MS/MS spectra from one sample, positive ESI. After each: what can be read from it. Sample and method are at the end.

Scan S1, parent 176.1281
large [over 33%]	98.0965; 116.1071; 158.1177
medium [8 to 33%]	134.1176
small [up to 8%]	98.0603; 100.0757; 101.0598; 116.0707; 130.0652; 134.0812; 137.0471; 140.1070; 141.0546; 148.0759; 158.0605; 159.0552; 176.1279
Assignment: Fragments: 158.1177 C8H16NO2+, 134.1176 C6H16NO2+, 116.1071 C6H14NO+, 98.0965 C6H12N+. C8H18NO3+; most likely C8H17NO3 as [M+H]+. No structure assigned. Retention time: 1.3 min.
Possible structures for C8H17NO3 [M+H]+ (probability): N,N-bis(2-hydroxypropyl)acetamide, CC(=O)N(CC(C)O)CC(C)O (12%); none of these (88%)

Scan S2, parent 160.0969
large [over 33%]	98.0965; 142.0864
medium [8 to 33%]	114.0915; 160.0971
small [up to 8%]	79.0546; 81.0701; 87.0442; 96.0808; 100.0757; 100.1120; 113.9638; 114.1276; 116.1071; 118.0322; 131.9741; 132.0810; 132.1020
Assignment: C7H14NO3+; most likely C7H13NO3 as [M+H]+. No structure assigned. Retention time: 1.3 min.
Possible structures for C7H13NO3 [M+H]+ (probability): 7-amino-3-oxoheptanoic acid, NCCCCC(=O)CC(=O)O (10%); none of these (90%)

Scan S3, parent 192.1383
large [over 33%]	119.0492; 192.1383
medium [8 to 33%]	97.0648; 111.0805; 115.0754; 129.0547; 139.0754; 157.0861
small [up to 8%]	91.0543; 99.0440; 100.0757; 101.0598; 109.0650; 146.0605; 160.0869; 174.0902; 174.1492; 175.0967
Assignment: Main product ions: 119.0492 C8H7O+, 97.0648 C6H9O+. Composition C12H18NO+; not identified further. Class: Benzene and substituted derivatives. Retention time: 1.4 min.

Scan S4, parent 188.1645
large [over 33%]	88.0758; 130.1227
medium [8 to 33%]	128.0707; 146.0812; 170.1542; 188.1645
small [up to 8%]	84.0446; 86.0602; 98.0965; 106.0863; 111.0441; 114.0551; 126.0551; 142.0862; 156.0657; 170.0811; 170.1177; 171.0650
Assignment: Assigned ions: 170.1542 C10H20NO+, 130.1227 C7H16NO+, 88.0758 C4H10NO+. C10H22NO2+; most likely C10H21NO2 as [M+H]+. No structure assigned. Retention time: 1.4 min.

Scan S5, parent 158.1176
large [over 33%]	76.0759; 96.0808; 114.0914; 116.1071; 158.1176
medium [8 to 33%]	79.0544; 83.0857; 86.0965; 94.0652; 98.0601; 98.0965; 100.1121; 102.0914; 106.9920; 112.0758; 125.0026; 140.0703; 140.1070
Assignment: Main product ions: 114.0914 C6H12NO+, 96.0808 C6H10N+. Composition C8H16NO2+; not identified further. Retention time: 1.5 min.

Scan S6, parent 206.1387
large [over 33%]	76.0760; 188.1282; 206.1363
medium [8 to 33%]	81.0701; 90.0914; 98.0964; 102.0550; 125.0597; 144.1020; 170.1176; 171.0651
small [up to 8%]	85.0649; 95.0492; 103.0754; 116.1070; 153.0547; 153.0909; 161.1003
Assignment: The precursor loses H2O (water) to 188.1282, H4O2 (two waters) to 170.1176. Formula C9H19NO4, ion [M+H]+. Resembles Dexpanthenol (OC(C(=O)NCCCO)C(C)(C)CO) but not peak for peak; possibly an isomer. Retention time: 1.6 min.

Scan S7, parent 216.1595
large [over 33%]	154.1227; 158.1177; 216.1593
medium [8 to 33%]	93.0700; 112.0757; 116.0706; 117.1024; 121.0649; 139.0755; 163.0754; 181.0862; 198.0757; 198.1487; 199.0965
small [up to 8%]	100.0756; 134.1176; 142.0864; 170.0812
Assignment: Assigned ions: 158.1177 C8H16NO2+, 154.1227 C9H16NO+, 139.0755 C8H11O2+, 112.0757 C6H10NO+. Composition C11H22NO3+; not identified further. Retention time: 1.6 min.

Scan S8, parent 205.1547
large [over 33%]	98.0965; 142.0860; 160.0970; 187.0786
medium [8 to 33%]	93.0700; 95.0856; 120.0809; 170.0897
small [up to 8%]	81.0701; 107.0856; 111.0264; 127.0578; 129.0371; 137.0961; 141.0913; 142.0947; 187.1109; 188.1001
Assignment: Fragments: 160.0970 C7H14NO3+, 98.0965 C6H12N+. Composition C9H21N2O3+; not identified further. Retention time: 1.7 min.

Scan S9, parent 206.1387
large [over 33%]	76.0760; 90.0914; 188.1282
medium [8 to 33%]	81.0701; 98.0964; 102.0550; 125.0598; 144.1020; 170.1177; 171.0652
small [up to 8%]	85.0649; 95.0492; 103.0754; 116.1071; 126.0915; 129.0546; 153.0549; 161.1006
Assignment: No annotation. Retention time: 1.7 min.

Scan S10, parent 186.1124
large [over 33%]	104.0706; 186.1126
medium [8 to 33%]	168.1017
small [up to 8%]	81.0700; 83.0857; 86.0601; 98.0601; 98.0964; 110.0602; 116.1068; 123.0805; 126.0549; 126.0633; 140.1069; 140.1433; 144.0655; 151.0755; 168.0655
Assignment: Main product ions: 168.1017 C9H14NO2+, 110.0602 C6H8NO+, 104.0706 C4H10NO2+. Composition C9H16NO3+; not identified further. Retention time: 1.8 min.

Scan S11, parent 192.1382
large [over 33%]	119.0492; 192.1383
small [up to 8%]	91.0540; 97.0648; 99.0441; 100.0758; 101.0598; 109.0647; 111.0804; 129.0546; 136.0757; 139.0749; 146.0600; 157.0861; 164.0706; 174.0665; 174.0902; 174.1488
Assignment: Fragments: 119.0492 C8H7O+, 100.0758 C5H10NO+. Composition C12H18NO+; not identified further. Retention time: 1.9 min.

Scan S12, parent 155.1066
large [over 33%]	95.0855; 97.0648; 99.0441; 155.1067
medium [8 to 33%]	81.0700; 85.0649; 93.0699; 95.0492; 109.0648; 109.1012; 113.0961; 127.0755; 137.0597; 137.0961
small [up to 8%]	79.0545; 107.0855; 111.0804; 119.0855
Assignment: Fragment formulas: 99.0441 C5H7O2+, 97.0648 C6H9O+. Composition C9H15O2+; not identified further. Retention time: 1.9 min.

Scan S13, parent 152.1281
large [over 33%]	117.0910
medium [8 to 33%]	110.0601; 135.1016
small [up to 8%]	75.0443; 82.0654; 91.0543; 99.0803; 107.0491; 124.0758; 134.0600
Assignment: Assigned ions: 135.1016 C6H15O3+, 117.0910 C6H13O2+. C6H18NO3+; most likely C6H14O3 as [M+NH4]+. No structure assigned. Retention time: 2.0 min.
Possible structures for C6H14O3 [M+NH4]+ (probability): Trimethylolpropane, CCC(CO)(CO)CO (25%); 1,1'-oxydi-2-propanol, CC(O)COCC(C)O (13%); 3-(3-hydroxypropoxy)propan-1-ol, OCCCOCCCO (3%); none of these (59%)

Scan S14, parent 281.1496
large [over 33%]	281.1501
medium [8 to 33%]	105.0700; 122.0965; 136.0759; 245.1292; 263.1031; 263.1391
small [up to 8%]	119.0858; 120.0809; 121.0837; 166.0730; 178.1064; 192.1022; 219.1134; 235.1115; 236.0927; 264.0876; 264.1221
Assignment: Fragments: 263.1391 C14H19N2O3+, 245.1292 C14H17N2O2+, 136.0759 C8H10NO+, 122.0965 C8H12N+, 120.0809 C8H10N+, 105.0700 C8H9+. Tentative composition C14H21N2O4+. Retention time: 2.0 min.

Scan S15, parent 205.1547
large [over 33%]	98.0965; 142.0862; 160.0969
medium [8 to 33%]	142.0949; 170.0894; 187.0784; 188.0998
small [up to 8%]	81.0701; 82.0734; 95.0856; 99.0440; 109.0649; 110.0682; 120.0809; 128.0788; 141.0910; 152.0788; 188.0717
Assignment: Peaks explained: 160.0969 C7H14NO3+, 142.0862 C7H12NO2+, 98.0965 C6H12N+, 81.0701 C6H9+. Composition C9H21N2O3+; not identified further. Retention time: 2.0 min.

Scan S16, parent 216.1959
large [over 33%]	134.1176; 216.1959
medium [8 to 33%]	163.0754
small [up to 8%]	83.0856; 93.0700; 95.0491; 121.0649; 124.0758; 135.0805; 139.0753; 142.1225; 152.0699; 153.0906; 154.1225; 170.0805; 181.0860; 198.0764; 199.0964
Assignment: Fragments: 134.1176 C6H16NO2+, 83.0856 C6H11+. C12H26NO2+; most likely C12H25NO2 as [M+H]+. No structure assigned. Retention time: 2.0 min.

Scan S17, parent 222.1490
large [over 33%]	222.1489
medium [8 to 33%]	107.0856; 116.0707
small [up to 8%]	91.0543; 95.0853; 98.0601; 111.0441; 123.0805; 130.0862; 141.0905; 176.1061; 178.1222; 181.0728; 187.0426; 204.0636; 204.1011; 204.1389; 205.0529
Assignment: Fragments: 176.1061 C11H14NO+, 116.0707 C5H10NO2+, 111.0441 C6H7O2+, 107.0856 C8H11+, 98.0601 C5H8NO+, 91.0543 C7H7+. Composition C13H20NO2+; not identified further. Retention time: 2.1 min.

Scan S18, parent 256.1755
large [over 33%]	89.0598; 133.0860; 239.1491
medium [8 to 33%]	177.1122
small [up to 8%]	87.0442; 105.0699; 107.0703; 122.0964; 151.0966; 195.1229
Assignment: Peaks explained: 239.1491 C10H23O6+, 195.1229 C8H19O5+, 177.1122 C8H17O4+, 151.0966 C6H15O4+, 105.0699 C8H9+, 89.0598 C4H9O2+. [M+NH4]+ of C10H22O6: pentaethylene glycol, OCCOCCOCCOCCOCCO. Retention time: 2.1 min.
Possible structures for C10H22O6 [M+NH4]+ (probability): pentaethylene glycol, OCCOCCOCCOCCOCCO (91%); none of these (9%)

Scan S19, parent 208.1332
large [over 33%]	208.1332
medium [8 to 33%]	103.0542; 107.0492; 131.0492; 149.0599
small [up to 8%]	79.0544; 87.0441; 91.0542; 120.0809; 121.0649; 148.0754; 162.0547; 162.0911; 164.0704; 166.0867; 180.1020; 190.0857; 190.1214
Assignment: Fragments: 149.0599 C9H9O2+, 131.0492 C9H7O+, 107.0492 C7H7O+, 103.0542 C8H7+. Composition C12H18NO2+; not identified further. Retention time: 2.1 min.

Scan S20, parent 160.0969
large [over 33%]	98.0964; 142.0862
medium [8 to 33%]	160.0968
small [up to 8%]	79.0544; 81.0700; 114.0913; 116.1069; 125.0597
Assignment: Fragments: 142.0862 C7H12NO2+, 98.0964 C6H12N+. Composition C7H14NO3+; not identified further. Retention time: 2.1 min.

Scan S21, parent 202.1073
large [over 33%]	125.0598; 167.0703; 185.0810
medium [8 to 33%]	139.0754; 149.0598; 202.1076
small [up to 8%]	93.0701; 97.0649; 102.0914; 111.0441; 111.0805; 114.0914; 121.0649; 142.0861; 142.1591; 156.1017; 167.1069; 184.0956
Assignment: Assigned ions: 185.0810 C9H13O4+, 167.0703 C9H11O3+, 149.0598 C9H9O2+, 139.0754 C8H11O2+, 125.0598 C7H9O2+, 121.0649 C8H9O+. C9H16NO4+; most likely C9H12O4 as [M+NH4]+. No structure assigned. Retention time: 2.2 min.
Possible structures for C9H12O4 [M+NH4]+ (probability): CC1(C2CCC(=O)O2)CCC(=O)O1 (in silico) (4%); Buergerinin G, CC12CC3OC(=O)CC3(CCO1)O2 (4%); 3-(3-acetyl-2-oxooxolan-3-yl)propanal, CC(=O)C1(CCC=O)CCOC1=O (3%); none of these (89%)

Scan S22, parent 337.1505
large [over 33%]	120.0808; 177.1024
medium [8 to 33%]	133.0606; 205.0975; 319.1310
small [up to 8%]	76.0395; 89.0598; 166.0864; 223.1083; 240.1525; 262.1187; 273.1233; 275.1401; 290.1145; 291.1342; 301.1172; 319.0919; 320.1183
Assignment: Main product ions: 205.0975 C11H13N2O2+, 177.1024 C10H13N2O+, 133.0606 C4H9N2O3+, 120.0808 C8H10N+. C15H21N4O5+; most likely C15H20N4O5 as [M+H]+. No structure assigned. Class: Polypeptides. Retention time: 2.2 min.
Possible structures for C15H20N4O5 [M+H]+ (probability): NC(Cc1ccccc1)C(=O)NCC(=O)NCC(=O)NCC(=O)O (in silico) (21%); none of these (79%)

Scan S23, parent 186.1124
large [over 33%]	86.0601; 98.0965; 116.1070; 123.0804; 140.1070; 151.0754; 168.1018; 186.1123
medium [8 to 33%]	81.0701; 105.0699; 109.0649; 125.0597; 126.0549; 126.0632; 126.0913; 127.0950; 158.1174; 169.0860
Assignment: Fragment formulas: 168.1018 C9H14NO2+, 151.0754 C9H11O2+, 116.1070 C6H14NO+, 98.0965 C6H12N+. Composition C9H16NO3+; not identified further. Retention time: 2.2 min.

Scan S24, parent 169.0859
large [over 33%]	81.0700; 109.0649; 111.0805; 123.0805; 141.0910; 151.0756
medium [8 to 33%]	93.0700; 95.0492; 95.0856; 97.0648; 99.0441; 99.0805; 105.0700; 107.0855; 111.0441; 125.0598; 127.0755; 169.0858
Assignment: Assigned ions: 141.0910 C8H13O2+, 109.0649 C7H9O+. Composition C9H13O3+; not identified further. Retention time: 2.2 min.

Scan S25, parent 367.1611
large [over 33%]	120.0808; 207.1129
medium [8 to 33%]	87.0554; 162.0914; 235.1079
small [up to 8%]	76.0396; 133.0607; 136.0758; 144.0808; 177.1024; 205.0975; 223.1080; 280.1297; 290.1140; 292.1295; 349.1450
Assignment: Assigned ions: 235.1079 C12H15N2O3+, 207.1129 C11H15N2O2+, 120.0808 C8H10N+. C16H23N4O6+; most likely C16H22N4O6 as [M+H]+. No structure assigned. Retention time: 2.2 min.

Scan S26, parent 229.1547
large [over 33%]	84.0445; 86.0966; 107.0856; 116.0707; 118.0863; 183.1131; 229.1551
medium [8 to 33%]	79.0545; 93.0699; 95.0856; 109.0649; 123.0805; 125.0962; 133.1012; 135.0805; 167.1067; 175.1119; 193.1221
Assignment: C11H21N2O3+; most likely C11H20N2O3 as [M+H]+. No structure assigned. Class: Carboxylic acids and derivatives. Retention time: 2.2 min.

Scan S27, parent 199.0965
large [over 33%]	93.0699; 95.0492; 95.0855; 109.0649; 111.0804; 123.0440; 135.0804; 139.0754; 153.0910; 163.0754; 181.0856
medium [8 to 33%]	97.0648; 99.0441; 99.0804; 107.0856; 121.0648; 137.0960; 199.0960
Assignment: Assigned ions: 135.0804 C9H11O+, 95.0492 C6H7O+. C10H15O4+; most likely C10H14O4 as [M+H]+. No structure assigned. Retention time: 2.3 min.

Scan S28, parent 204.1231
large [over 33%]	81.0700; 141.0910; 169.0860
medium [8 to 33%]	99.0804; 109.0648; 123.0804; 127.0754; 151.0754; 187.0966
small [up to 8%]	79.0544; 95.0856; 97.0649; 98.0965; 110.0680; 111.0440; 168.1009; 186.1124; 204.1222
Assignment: Fragment formulas: 169.0860 C9H13O3+, 141.0910 C8H13O2+, 81.0700 C6H9+. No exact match. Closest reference: gamma-Octanolactone, CCCCC1CCC(=O)O1 ([M+NH4]+ 160.1332), shifted by +43.9898 (+CO2). Ion C9H18NO4+, neutral C9H14O4. Reads as a carboxyl group added. The link is tentative. Retention time: 2.3 min.

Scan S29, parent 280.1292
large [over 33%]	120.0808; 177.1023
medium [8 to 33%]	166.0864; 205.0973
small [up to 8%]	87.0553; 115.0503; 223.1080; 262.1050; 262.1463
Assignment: Fragments: 177.1023 C10H13N2O+, 166.0864 C9H12NO2+, 120.0808 C8H10N+. C13H18N3O4+; most likely C13H17N3O4 as [M+H]+. No structure assigned. Class: Carboxylic acids and derivatives. Retention time: 2.3 min.
Possible structures for C13H17N3O4 [M+H]+ (probability): Gly-Phe-Gly, NCC(=O)NC(Cc1ccccc1)C(=O)NCC(=O)O (16%); Gly-Gly-Phe, NCC(=O)NCC(=O)NC(Cc1ccccc1)C(=O)O (7%); Phe-Gly-Gly, NC(Cc1ccccc1)C(=O)NCC(=O)NCC(=O)O (6%); none of these (71%)

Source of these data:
Source given for the study: environmental samples
MS platform: Q Exactive
Study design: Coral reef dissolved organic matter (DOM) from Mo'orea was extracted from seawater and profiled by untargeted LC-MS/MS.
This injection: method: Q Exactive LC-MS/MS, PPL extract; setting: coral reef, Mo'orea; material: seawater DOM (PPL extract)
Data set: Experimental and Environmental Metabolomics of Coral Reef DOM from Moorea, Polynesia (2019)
